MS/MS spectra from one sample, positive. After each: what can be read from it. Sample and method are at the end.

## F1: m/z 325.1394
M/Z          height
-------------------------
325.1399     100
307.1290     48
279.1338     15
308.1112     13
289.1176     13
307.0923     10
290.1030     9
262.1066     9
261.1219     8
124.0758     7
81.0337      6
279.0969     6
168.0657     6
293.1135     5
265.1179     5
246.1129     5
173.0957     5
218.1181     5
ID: Ion formula C15H21N2O6+; adduct and structure open. Confidence 0.99. Observed at 140 s.
Annotated peaks: m/z 325.1399 precursor; m/z 307.1290 C15H19N2O5+ (H2O lost); m/z 293.1135 C14H17N2O5+ (CH4O lost); m/z 290.1030 C15H16NO5+ (H2O + NH3 lost); m/z 289.1176 C15H17N2O4+ (2 H2O lost); m/z 279.1338 C14H19N2O4+ (CH2O2 lost); m/z 279.0969 C13H15N2O5+ (C2H6O lost); m/z 265.1179 C13H17N2O4+ (C2H4O2 lost); m/z 262.1066 C14H16NO4+ (CH5NO2 lost); m/z 246.1129 C14H16NO3+ (CH5NO3 lost); m/z 218.1181 C13H16NO2+ (C2H5NO4 lost); m/z 173.0957 C12H13O+ (C3H8N2O5 lost); m/z 168.0657 C8H10NO3+ (C7H11NO3 lost); m/z 124.0758 C7H10NO+; m/z 81.0337 C5H5O+

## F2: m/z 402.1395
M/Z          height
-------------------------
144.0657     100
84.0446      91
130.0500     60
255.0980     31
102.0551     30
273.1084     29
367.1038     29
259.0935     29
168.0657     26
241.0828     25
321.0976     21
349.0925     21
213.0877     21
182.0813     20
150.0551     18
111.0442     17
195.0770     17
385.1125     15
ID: Ion formula C17H24NO10+; adduct and structure open. Confidence 0.99. Observed at 140 s.
Annotated peaks: m/z 385.1125 C17H21O10+ (NH3 lost); m/z 349.0925 C17H17O8+ (2 H2O + NH3 lost); m/z 321.0976 C16H17O7+ (CH7NO3 lost); m/z 182.0813 C9H12NO3+; m/z 168.0657 C8H10NO3+; m/z 150.0551 C8H8NO2+; m/z 111.0442 C6H7O2+

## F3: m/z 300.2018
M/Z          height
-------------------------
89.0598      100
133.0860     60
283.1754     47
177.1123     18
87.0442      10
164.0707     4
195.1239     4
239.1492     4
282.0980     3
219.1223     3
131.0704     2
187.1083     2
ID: Best structure, with high confidence: Hexaethylene glycol, OCCOCCOCCOCCOCCOCCO (C12H26O7, [M+NH4]+). Class: Organooxygen compounds. Confidence 0.94. Observed at 141 s.
Annotated peaks: m/z 283.1754 C12H27O7+ (NH3 lost); m/z 133.0860 C6H13O3+ (C6H17NO4 lost); m/z 89.0598 C4H9O2+; m/z 87.0442 C4H7O2+
Chance of each structure for C12H26O7 [M+NH4]+: Hexaethylene glycol, OCCOCCOCCOCCOCCOCCO (94%); not listed (6%)

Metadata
Source given for the study: environmental samples
Mass spectrometer: Q Exactive
Study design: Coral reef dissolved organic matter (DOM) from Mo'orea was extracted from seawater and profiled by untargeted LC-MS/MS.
Material: seawater DOM (PPL extract)
Method: Q Exactive LC-MS/MS, PPL extract
Setting: coral reef, Mo'orea
Study: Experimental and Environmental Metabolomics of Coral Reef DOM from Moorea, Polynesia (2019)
